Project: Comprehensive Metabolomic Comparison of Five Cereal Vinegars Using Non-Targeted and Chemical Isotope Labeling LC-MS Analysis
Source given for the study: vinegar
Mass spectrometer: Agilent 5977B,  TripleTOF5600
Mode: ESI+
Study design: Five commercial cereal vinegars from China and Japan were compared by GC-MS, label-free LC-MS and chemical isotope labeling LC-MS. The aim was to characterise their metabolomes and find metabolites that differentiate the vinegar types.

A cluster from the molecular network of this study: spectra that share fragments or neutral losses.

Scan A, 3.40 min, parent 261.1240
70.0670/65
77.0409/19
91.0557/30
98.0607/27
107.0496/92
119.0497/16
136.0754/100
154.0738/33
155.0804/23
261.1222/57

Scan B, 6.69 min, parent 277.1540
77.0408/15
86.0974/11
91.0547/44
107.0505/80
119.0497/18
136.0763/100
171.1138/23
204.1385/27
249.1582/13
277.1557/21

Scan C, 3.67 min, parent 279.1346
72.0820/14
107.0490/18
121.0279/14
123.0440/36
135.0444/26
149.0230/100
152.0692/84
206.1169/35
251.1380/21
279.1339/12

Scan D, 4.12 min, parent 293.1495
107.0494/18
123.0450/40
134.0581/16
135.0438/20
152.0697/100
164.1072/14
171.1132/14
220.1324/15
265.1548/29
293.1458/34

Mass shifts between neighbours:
D - B: 15.9955 (+O)
B - A: 16.0300 (+CH4)
D - C: 14.0149 (+CH2)

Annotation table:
B: Neutral formula C15H20N2O3 ([M+H]+); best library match Cyclo(Tyr-Leu), SMILES CC(C)CC1NC(=O)C(Cc2ccc(O)cc2)NC1=O. No standard was run, so an isomer is possible. Belongs to Organic acids and derivatives > Carboxylic acids and derivatives.
D: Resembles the [M+H]+ spectrum of Cyclo(Tyr-Leu) (CC(C)CC1NC(=O)C(Cc2ccc(O)cc2)NC1=O, m/z 277.1547); the precursor differs by +O. Likely C15H20N2O4, observed as [M+H]+. The link is tentative.
A: [M+H]+ of C14H16N2O3: cyclo(tyrosyl-prolyl), O=C1NC(Cc2ccc(O)cc2)C(=O)N2CCCC12, or an isomer much like it. Likely class: Carboxylic acids and derivatives.
C: Composition C14H19N2O4+; not identified further. Likely class: Carboxylic acids and derivatives.
